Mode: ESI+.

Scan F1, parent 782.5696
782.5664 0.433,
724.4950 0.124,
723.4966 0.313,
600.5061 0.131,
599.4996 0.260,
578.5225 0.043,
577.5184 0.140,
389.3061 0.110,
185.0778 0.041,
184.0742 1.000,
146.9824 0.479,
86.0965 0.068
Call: Level 3: C42H82NO8P | [M+Na]+ | PC 34:1 or isomer. Class: phosphatidylcholine. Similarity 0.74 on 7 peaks. Eluted at 8.8 min.
Peak formulas, by exact mass: 86.0965 = C5H12N+ | 146.9824 = C2H5NaO4P+ | 723.4966 = C39H73NaO8P+ | 724.4950 = C38H72NNaO8P+ | 782.5664 = precursor

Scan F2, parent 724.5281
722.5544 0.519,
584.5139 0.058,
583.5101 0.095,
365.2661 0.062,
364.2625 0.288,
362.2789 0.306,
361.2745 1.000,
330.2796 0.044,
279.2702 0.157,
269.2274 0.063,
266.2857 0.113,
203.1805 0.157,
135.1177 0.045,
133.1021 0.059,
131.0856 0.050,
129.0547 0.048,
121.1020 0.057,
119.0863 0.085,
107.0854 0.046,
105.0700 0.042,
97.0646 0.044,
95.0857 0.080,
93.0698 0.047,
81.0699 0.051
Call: Ion C41H75NO7P+, likely [M+H]+ of C41H74NO7P; structure open. Class: Glycerophospholipids. Eluted at 9.7 min.
Peak formulas, by exact mass: 81.0699 = C6H9+ | 93.0698 = C7H9+ | 95.0857 = C7H11+ | 97.0646 = C6H9O+ | 105.0700 = C8H9+ | 107.0854 = C8H11+ | 119.0863 = C9H11+ | 121.1020 = C9H13+ | 129.0547 = C6H9O3+ | 131.0856 = C10H11+ | 133.1021 = C10H13+ | 135.1177 = C10H15+ | 203.1805 = C15H23+ | 266.2857 = C18H36N+ | 269.2274 = C20H29+ | 279.2702 = C19H35O+ | 330.2796 = C22H36NO+ | 361.2745 = C23H37O3+ | 583.5101 = C39H67O3+

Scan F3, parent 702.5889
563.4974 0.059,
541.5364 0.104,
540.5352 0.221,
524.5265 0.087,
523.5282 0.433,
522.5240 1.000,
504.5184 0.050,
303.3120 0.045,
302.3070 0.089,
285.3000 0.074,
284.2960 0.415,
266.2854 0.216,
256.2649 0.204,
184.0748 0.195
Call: Tentative: HexCer 34:0;O2 (C40H79NO8, [M+H]+). Only the total of carbons and double bonds is known. Class: hexosylceramide. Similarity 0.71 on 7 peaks. Eluted at 10.0 min.
Peak formulas, by exact mass: 184.0748 = C9H12O4+• | 256.2649 = C16H34NO+ | 266.2854 = C18H36N+ | 284.2960 = C18H38NO+ | 302.3070 = C18H40NO2+ | 504.5184 = C34H66NO+ | 522.5240 = C34H68NO2+

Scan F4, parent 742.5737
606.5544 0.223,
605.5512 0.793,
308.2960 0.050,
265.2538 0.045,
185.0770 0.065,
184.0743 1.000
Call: Lipid: PC O-34:3 (C42H80NO7P, [M+H]+). Eluted at 8.8 min.
Peak formulas, by exact mass: 184.0743 = C5H15NO4P+ | 265.2538 = C18H33O+ | 308.2960 = C20H38NO+ | 605.5512 = C39H73O4+

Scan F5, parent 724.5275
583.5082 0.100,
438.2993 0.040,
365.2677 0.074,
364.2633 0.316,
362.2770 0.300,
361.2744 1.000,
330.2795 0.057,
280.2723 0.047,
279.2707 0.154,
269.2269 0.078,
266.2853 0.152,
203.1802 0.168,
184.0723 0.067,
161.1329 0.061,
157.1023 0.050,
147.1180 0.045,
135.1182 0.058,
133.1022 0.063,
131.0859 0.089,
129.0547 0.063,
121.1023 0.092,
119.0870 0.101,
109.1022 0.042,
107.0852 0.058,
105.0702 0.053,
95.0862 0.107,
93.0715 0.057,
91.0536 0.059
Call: Ion formula C41H75NO7P+; adduct and structure open. Class: Glycerophospholipids. Eluted at 9.7 min.
Peak formulas, by exact mass: 91.0536 = C7H7+ | 95.0862 = C7H11+ | 105.0702 = C8H9+ | 107.0852 = C8H11+ | 109.1022 = C8H13+ | 119.0870 = C9H11+ | 121.1023 = C9H13+ | 129.0547 = C6H9O3+ | 131.0859 = C10H11+ | 133.1022 = C10H13+ | 135.1182 = C10H15+ | 147.1180 = C11H15+ | 157.1023 = C12H13+ | 161.1329 = C12H17+ | 203.1802 = C15H23+ | 266.2853 = C18H36N+ | 269.2269 = C20H29+ | 279.2707 = C19H35O+ | 330.2795 = C22H36NO+ | 361.2744 = C23H37O3+ | 438.2993 = C21H45NO6P+ | 583.5082 = C39H67O3+

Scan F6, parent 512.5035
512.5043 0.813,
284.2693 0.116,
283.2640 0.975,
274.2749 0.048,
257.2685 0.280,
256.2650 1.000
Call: Ion formula C32H66NO3+; adduct and structure open. Eluted at 8.8 min.
Peak formulas, by exact mass: 256.2650 = C16H34NO+ | 274.2749 = C16H36NO2+ | 283.2640 = C18H35O2+ | 512.5043 = precursor

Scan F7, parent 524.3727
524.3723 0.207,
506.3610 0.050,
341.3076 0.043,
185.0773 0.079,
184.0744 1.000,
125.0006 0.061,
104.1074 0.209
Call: Fragments are those of a lysophosphatidylcholine. Mass fits LPC 18:0, C26H54NO7P, as [M+H]+. Branching and the place of the chain on the backbone are not determined. Eluted at 7.2 min.
Peak formulas, by exact mass: 104.1074 = C5H14NO+ | 125.0006 = C2H6O4P+ | 184.0744 = C5H15NO4P+ | 341.3076 = C21H41O3+ | 506.3610 = C26H53NO6P+ | 524.3723 = precursor

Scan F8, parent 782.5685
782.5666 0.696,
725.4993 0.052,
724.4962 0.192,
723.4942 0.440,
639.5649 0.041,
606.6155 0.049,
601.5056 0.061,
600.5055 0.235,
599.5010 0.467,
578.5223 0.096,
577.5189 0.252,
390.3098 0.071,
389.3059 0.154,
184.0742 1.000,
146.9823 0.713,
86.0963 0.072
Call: Tentative: PC 34:1 (C42H82NO8P, [M+Na]+). Only the total of carbons and double bonds is known. Belongs to phosphatidylcholine. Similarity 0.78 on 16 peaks. Eluted at 8.9 min.
Peak formulas, by exact mass: 86.0963 = C5H12N+ | 146.9823 = C2H5NaO4P+ | 723.4942 = C39H73NaO8P+

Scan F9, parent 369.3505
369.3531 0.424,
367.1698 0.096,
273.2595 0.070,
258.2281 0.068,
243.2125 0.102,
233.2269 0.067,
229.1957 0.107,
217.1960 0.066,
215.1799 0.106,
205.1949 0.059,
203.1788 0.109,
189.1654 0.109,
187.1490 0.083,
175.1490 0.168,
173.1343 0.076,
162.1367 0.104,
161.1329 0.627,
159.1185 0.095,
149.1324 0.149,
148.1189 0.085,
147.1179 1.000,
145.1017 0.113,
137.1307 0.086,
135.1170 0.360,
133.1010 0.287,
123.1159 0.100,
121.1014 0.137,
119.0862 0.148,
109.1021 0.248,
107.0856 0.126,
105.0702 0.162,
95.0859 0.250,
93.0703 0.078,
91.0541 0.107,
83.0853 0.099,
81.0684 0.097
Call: Ion formula C27H45+; adduct and structure open. Class: Steroids and steroid derivatives. Eluted at 10.4 min.
Peak formulas, by exact mass: 83.0853 = C6H11+ | 91.0541 = C7H7+ | 93.0703 = C7H9+ | 95.0859 = C7H11+ | 105.0702 = C8H9+ | 107.0856 = C8H11+ | 109.1021 = C8H13+ | 119.0862 = C9H11+ | 121.1014 = C9H13+ | 133.1010 = C10H13+ | 135.1170 = C10H15+ | 145.1017 = C11H13+ | 147.1179 = C11H15+ | 149.1324 = C11H17+ | 159.1185 = C12H15+ | 161.1329 = C12H17+ | 173.1343 = C13H17+ | 175.1490 = C13H19+ | 187.1490 = C14H19+ | 189.1654 = C14H21+ | 203.1788 = C15H23+ | 205.1949 = C15H25+ | 215.1799 = C16H23+ | 217.1960 = C16H25+ | 229.1957 = C17H25+ | 233.2269 = C17H29+ | 243.2125 = C18H27+ | 273.2595 = C20H33+ | 369.3531 = precursor

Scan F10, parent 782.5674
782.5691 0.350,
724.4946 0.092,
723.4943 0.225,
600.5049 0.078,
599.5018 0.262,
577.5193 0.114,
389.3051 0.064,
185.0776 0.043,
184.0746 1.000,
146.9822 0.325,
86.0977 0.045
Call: Ion formula C42H82NNaO8P+; adduct and structure open. Class: Glycerophospholipids. Eluted at 8.7 min.
Peak formulas, by exact mass: 86.0977 = C5H12N+ | 146.9822 = C2H5NaO4P+ | 723.4943 = C39H73NaO8P+ | 724.4946 = C38H72NNaO8P+ | 782.5691 = precursor

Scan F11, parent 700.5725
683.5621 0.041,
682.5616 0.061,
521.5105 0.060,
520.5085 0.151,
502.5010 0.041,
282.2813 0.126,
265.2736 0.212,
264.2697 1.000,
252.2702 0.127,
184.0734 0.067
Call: Head-group and chain ions give hexosylceramide: HexCer 18:1;O2/16:0, C40H77NO8, [M+H]+. Double-bond positions are not determined. Eluted at 9.8 min.
Peak formulas, by exact mass: 252.2702 = C17H34N+ | 264.2697 = C18H34N+ | 282.2813 = C18H36NO+ | 502.5010 = C34H64NO+ | 520.5085 = C34H66NO2+ | 682.5616 = C40H76NO7+

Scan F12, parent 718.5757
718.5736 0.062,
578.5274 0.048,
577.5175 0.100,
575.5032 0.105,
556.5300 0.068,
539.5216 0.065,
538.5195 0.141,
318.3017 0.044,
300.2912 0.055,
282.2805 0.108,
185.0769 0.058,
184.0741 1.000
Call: ether phosphatidylcholine; PC O-32:1; C40H80NO7P; [M+H]+. Eluted at 9.4 min.
Peak formulas, by exact mass: 184.0741 = C5H15NO4P+ | 282.2805 = C18H36NO+ | 300.2912 = C18H38NO2+ | 318.3017 = C18H40NO3+ | 538.5195 = C34H68NO3+ | 556.5300 = C34H70NO4+ | 575.5032 = C37H67O4+ | 577.5175 = C37H69O4+ | 578.5274 = C33H73NO4P+ | 718.5736 = precursor

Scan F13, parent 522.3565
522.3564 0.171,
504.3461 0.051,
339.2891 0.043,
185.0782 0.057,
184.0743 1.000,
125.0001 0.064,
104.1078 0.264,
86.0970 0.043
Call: LPC 18:1, C26H52NO7P, [M+H]+; lysophosphatidylcholine by its class-specific fragments. Eluted at 6.8 min.
Peak formulas, by exact mass: 86.0970 = C5H12N+ | 104.1078 = C5H14NO+ | 125.0001 = C2H6O4P+ | 184.0743 = C5H15NO4P+ | 339.2891 = C21H39O3+ | 504.3461 = C26H51NO6P+ | 522.3564 = precursor

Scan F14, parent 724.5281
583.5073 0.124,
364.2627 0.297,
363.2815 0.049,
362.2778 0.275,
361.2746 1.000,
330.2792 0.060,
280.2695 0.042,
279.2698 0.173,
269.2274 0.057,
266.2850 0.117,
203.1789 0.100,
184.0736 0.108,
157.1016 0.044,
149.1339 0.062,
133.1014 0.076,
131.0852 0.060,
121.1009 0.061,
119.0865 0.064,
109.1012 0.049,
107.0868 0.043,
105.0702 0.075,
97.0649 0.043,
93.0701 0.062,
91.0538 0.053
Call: Ion formula C41H75NO7P+; adduct and structure open. Class: Glycerophospholipids. Eluted at 9.6 min.
Peak formulas, by exact mass: 91.0538 = C7H7+ | 93.0701 = C7H9+ | 97.0649 = C6H9O+ | 105.0702 = C8H9+ | 107.0868 = C8H11+ | 109.1012 = C8H13+ | 119.0865 = C9H11+ | 121.1009 = C9H13+ | 131.0852 = C10H11+ | 133.1014 = C10H13+ | 149.1339 = C11H17+ | 157.1016 = C12H13+ | 184.0736 = C5H15NO4P+ | 203.1789 = C15H23+ | 266.2850 = C18H36N+ | 269.2274 = C20H29+ | 279.2698 = C19H35O+ | 330.2792 = C22H36NO+ | 361.2746 = C23H37O3+ | 583.5073 = C39H67O3+

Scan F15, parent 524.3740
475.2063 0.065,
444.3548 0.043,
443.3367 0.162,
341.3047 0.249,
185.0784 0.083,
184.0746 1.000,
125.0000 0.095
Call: Ion formula C26H55NO7P+; adduct and structure open. Class: Glycerophospholipids. Eluted at 7.1 min.
Peak formulas, by exact mass: 125.0000 = C2H6O4P+ | 184.0746 = C5H15NO4P+ | 341.3047 = C21H41O3+

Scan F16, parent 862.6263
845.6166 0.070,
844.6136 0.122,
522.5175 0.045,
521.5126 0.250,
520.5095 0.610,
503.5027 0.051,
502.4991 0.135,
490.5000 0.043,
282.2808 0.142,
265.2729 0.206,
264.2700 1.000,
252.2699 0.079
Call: C46H87NO13, seen as [M+H]+: Hex2Cer 18:1;O2/16:0. Class: dihexosylceramide. Eluted at 9.4 min.
Peak formulas, by exact mass: 252.2699 = C17H34N+ | 264.2700 = C18H34N+ | 282.2808 = C18H36NO+ | 490.5000 = C33H64NO+ | 502.4991 = C34H64NO+ | 520.5095 = C34H66NO2+ | 844.6136 = C46H86NO12+

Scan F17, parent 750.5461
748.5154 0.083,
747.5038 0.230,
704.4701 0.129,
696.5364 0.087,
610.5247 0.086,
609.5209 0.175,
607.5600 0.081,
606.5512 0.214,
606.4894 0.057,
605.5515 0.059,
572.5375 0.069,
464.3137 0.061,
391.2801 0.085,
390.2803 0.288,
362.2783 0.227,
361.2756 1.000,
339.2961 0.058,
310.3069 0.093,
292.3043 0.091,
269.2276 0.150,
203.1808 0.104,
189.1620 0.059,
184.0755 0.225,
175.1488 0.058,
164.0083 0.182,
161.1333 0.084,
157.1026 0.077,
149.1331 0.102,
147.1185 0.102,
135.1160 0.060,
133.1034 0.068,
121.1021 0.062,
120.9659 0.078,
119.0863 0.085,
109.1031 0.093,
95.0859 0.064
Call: Ion formula C43H77NO7P+; adduct and structure open. Class: Glycerophospholipids. Eluted at 9.9 min.
Peak formulas, by exact mass: 95.0859 = C7H11+ | 119.0863 = C9H11+ | 121.1021 = C9H13+ | 149.1331 = C11H17+ | 157.1026 = C12H13+ | 161.1333 = C12H17+ | 175.1488 = C13H19+ | 184.0755 = C12H10NO+ | 203.1808 = C15H23+ | 269.2276 = C20H29+ | 361.2756 = C23H37O3+ | 464.3137 = C23H47NO6P+ | 605.5515 = C39H73O4+ | 696.5364 = C40H75NO6P+

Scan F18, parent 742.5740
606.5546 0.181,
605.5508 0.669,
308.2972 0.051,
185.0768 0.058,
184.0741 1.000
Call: [M+H]+ of PC O-34:3, C42H80NO7P (rule-based lipid annotation). Sum composition; the individual chains are not resolved. Eluted at 8.8 min.
Peak formulas, by exact mass: 184.0741 = C5H15NO4P+ | 308.2972 = C20H38NO+ | 605.5508 = C39H73O4+

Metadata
Source: Homo sapiens
Instrument: maXis
Method: Vials
Extract: methanol
Material: saliva
Time: time point 5
Dataset: SEED - Saliva Metabolomics
